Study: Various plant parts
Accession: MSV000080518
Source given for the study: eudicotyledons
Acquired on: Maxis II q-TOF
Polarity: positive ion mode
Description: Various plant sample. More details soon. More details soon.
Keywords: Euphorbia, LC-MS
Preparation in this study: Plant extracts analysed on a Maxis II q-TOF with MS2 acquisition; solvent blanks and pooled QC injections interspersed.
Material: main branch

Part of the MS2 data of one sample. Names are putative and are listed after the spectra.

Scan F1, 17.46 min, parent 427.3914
95.0859/20 [C7H11+] | 137.1317/66 [C10H17+] | 149.1309/23 [C11H17+] | 177.1618/18 [C13H21+] |
189.1623/53 [C14H21+] | 191.1782/13 [C14H23+] | 203.1775/16 [C15H23+] | 229.1922/45 [C17H25+] |
231.2087/13 [C17H27+] | 259.2403/18 [C19H31+] | 271.2402/13 [C20H31+] | 409.3802/100 [C30H49+ (loss of H2O)] |
410.3860/36 | 427.3925/27 [precursor]
Scan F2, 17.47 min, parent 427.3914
95.0868/14 [C7H11+] | 109.1017/11 [C8H13+] | 123.1159/14 [C9H15+] | 137.1322/61 [C10H17+] |
149.1313/20 [C11H17+] | 177.1618/17 [C13H21+] | 189.1623/53 [C14H21+] | 203.1782/11 [C15H23+] |
229.1928/36 [C17H25+] | 259.2404/14 [C19H31+] | 271.2410/13 [C20H31+] | 409.3808/100 [C30H49+ (loss of H2O)] |
410.3850/37 | 427.3925/34 [precursor]
Scan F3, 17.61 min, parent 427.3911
95.0868/21 [C7H11+] | 109.1013/21 [C8H13+] | 123.1172/17 [C9H15+] | 137.1317/63 [C10H17+] |
149.1316/26 [C11H17+] | 189.1627/24 [C14H21+] | 191.1789/23 [C14H23+] | 203.1771/13 [C15H23+] |
217.1931/18 [C16H25+] | 259.2422/15 [C19H31+] | 409.3827/76 [C30H49+ (loss of H2O)] | 410.3857/23 |
425.3758/30 | 427.3922/100 [precursor]
Scan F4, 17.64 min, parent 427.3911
95.0869/25 [C7H11+] | 109.1010/20 [C8H13+] | 137.1320/66 [C10H17+] | 149.1308/26 [C11H17+] |
189.1618/32 [C14H21+] | 191.1775/28 [C14H23+] | 203.1784/20 [C15H23+] | 217.1931/21 [C16H25+] |
229.1933/17 [C17H25+] | 259.2408/18 [C19H31+] | 409.3817/91 [C30H49+ (loss of H2O)] | 410.3873/27 |
425.3768/64 | 427.3917/100 [precursor]
Scan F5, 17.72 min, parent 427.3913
95.0865/17 [C7H11+] | 109.1016/14 [C8H13+] | 123.1168/14 [C9H15+] | 137.1315/57 [C10H17+] |
149.1322/19 [C11H17+] | 163.1473/14 [C12H19+] | 177.1624/13 [C13H21+] | 189.1627/52 [C14H21+] |
191.1798/12 [C14H23+] | 229.1930/37 [C17H25+] | 271.2406/12 [C20H31+] | 409.3809/100 [C30H49+ (loss of H2O)] |
410.3857/37 | 427.3918/18 [precursor]
Scan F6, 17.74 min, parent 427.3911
95.0855/23 [C7H11+] | 123.1164/15 [C9H15+] | 137.1319/49 [C10H17+] | 149.1307/19 [C11H17+] |
163.1469/25 [C12H19+] | 189.1629/53 [C14H21+] | 191.1786/14 [C14H23+] | 203.1775/14 [C15H23+] |
229.1936/37 [C17H25+] | 409.3811/100 [C30H49+ (loss of H2O)] | 410.3836/36 | 411.3947/14 |
425.3780/15 | 427.3915/32 [precursor]
Scan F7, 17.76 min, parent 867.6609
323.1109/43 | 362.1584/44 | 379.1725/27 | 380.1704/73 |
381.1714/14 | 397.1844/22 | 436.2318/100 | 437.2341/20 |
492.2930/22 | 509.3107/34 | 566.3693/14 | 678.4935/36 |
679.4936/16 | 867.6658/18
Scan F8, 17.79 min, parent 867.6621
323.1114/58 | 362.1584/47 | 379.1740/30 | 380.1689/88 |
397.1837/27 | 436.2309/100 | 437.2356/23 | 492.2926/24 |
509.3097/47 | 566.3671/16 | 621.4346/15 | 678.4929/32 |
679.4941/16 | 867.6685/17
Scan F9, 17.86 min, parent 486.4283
95.0867/8 [C7H11+] | 109.1014/8 [C8H13+] | 123.1150/6 [C9H15+] | 137.1319/16 [C10H17+] |
149.1321/6 [C11H17+] | 163.1474/6 [C12H19+] | 191.1776/23 [C14H23+] | 203.1787/7 [C15H23+] |
205.1935/6 [C15H25+] | 219.2095/16 [C16H27+] | 259.2399/10 [C19H31+] | 409.3816/100 [C30H49+ (loss of C2H7NO2)] |
410.3839/34 | 469.4018/11 [C32H53O2+ (loss of NH3)]
Scan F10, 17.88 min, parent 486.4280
95.0864/6 [C7H11+] | 109.1007/5 [C8H13+] | 137.1321/12 [C10H17+] | 149.1315/6 [C11H17+] |
151.1470/5 [C11H19+] | 191.1781/24 [C14H23+] | 203.1782/5 [C15H23+] | 205.1937/9 [C15H25+] |
219.2095/18 [C16H27+] | 259.2407/9 [C19H31+] | 409.3824/100 [C30H49+ (loss of C2H7NO2)] | 410.3853/36 |
469.4022/15 [C32H53O2+ (loss of NH3)] | 470.4075/5
Scan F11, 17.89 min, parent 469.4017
95.0860/13 [C7H11+] | 109.1010/23 [C8H13+] | 123.1164/11 [C9H15+] | 149.1320/13 [C11H17+] |
163.1467/15 [C12H19+] | 191.1781/100 [C14H23+] | 192.1809/16 | 203.1776/9 [C15H23+] |
205.1942/37 [C15H25+] | 219.2086/72 [C16H27+] | 220.2135/13 | 409.3801/41 [C30H49+ (loss of C2H4O2)] |
410.3849/9 | 469.4030/29 [precursor]
Scan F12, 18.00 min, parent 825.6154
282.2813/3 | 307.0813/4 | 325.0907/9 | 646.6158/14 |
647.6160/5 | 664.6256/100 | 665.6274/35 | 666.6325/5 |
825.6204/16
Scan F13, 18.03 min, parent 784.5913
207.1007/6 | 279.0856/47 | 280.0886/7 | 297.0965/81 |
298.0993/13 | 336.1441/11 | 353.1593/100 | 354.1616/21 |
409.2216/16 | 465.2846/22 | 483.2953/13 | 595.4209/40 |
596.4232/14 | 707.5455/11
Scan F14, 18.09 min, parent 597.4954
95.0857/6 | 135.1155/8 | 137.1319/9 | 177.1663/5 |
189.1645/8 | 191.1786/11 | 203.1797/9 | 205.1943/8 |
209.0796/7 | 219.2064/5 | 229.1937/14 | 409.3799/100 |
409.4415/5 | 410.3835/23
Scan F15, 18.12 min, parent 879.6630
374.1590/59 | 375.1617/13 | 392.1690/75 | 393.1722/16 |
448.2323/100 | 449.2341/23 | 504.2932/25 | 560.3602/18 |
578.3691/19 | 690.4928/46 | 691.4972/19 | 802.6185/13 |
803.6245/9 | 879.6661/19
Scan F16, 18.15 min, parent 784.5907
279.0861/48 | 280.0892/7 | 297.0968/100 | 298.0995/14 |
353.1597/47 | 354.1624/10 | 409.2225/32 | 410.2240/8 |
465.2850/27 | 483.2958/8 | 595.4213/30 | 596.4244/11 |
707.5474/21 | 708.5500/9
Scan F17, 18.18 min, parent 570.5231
95.0868/6 [C7H11+] | 109.1029/7 [C8H13+] | 137.1323/8 [C10H17+] | 149.1316/8 [C11H17+] |
177.1626/13 [C13H21+] | 189.1622/7 [C14H21+] | 191.1777/18 [C14H23+] | 203.1784/13 [C15H23+] |
205.1941/14 [C15H25+] | 217.1947/8 [C16H25+] | 229.1958/18 [C17H25+] | 409.3824/100 [C30H49+] |
410.3860/39 | 437.4101/8 [C32H53+]
Scan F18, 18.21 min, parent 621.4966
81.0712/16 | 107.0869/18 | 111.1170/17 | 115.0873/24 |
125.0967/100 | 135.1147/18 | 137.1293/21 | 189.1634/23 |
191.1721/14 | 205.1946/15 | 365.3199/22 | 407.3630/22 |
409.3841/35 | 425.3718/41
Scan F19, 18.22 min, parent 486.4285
95.0864/5 [C7H11+] | 109.1013/7 [C8H13+] | 121.1010/3 | 123.1166/3 |
137.1319/10 [C10H17+] | 179.1792/3 | 191.1783/13 [C14H23+] | 205.1930/5 [C15H25+] |
219.2097/10 [C16H27+] | 259.2432/4 | 409.3825/100 [C30H49+ (loss of C2H7NO2)] | 410.3853/35 |
411.3879/5 | 469.4033/6 [C32H53O2+ (loss of NH3)]
Scan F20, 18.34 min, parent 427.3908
95.0862/17 [C7H11+] | 123.1167/13 [C9H15+] | 137.1319/62 [C10H17+] | 149.1314/21 [C11H17+] |
177.1634/17 [C13H21+] | 189.1617/60 [C14H21+] | 203.1776/16 [C15H23+] | 229.1935/45 [C17H25+] |
231.2092/12 [C17H27+] | 259.2398/14 [C19H31+] | 271.2395/14 [C20H31+] | 409.3812/100 [C30H49+ (loss of H2O)] |
410.3841/40 | 427.3902/18 [precursor]

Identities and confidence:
F1 (427.3914): C30H51O+; most likely C30H50O as [M+H]+. No structure assigned. Class: Prenol lipids.
F2 (427.3914): C30H51O+; most likely C30H50O as [M+H]+. No structure assigned. Class: Prenol lipids.
F3 (427.3911): C30H51O+; most likely C30H50O as [M+H]+. No structure assigned. Class: Prenol lipids.
F4 (427.3911): C30H51O+; most likely C30H50O as [M+H]+. No structure assigned. Class: Prenol lipids.
F5 (427.3913): C30H51O+; most likely C30H50O as [M+H]+. No structure assigned. Class: Prenol lipids.
F6 (427.3911): C30H51O+; most likely C30H50O as [M+H]+. No structure assigned. Class: Prenol lipids.
F7 (867.6609): Not annotated.
F8 (867.6621): Unassigned.
F9 (486.4283): C32H56NO2+; most likely C32H52O2 as [M+NH4]+. No structure assigned. Class: Prenol lipids.
Structure candidates for C32H52O2 [M+NH4]+, most likely first: lupeol acetate, C=C(C)C1CCC2(C)CCC3(C)C(CCC4C5(C)CCC(OC(C)=O)C(C)(C)C5CCC43C)C12 (0.19); taraxasterol acetate, C=C1CCC2(C)CCC3(C)C(CCC4C5(C)CCC(OC(C)=O)C(C)(C)C5CCC43C)C2C1C (0.12); Germanicol acetate, CC(=O)OC1CCC2(C)C(CCC3(C)C2CCC2C4=CC(C)(C)CCC4(C)CCC23C)C1(C)C (0.09); none of these (0.60)
F10 (486.4280): C32H56NO2+; most likely C32H52O2 as [M+NH4]+. No structure assigned. Class: Prenol lipids.
Structure candidates for C32H52O2 [M+NH4]+, most likely first: lupeol acetate, C=C(C)C1CCC2(C)CCC3(C)C(CCC4C5(C)CCC(OC(C)=O)C(C)(C)C5CCC43C)C12 (0.19); taraxasterol acetate, C=C1CCC2(C)CCC3(C)C(CCC4C5(C)CCC(OC(C)=O)C(C)(C)C5CCC43C)C2C1C (0.12); Germanicol acetate, CC(=O)OC1CCC2(C)C(CCC3(C)C2CCC2C4=CC(C)(C)CCC4(C)CCC23C)C1(C)C (0.09); none of these (0.60)
F11 (469.4017): Composition C32H53O2+; not identified further. Class: Prenol lipids.
F12 (825.6154): Not annotated.
F13 (784.5913): Unassigned.
F14 (597.4954): Unassigned.
F15 (879.6630): Unassigned.
F16 (784.5907): Unassigned.
F17 (570.5231): Composition C38H68NO2+; not identified further.
F18 (621.4966): No confident match or formula.
F19 (486.4285): C32H56NO2+; most likely C32H52O2 as [M+NH4]+. No structure assigned. Class: Prenol lipids.
Structure candidates for C32H52O2 [M+NH4]+, most likely first: lupeol acetate, C=C(C)C1CCC2(C)CCC3(C)C(CCC4C5(C)CCC(OC(C)=O)C(C)(C)C5CCC43C)C12 (0.19); taraxasterol acetate, C=C1CCC2(C)CCC3(C)C(CCC4C5(C)CCC(OC(C)=O)C(C)(C)C5CCC43C)C2C1C (0.12); Germanicol acetate, CC(=O)OC1CCC2(C)C(CCC3(C)C2CCC2C4=CC(C)(C)CCC4(C)CCC23C)C1(C)C (0.09); none of these (0.60)
F20 (427.3908): C30H51O+; most likely C30H50O as [M+H]+. No structure assigned. Class: Prenol lipids.
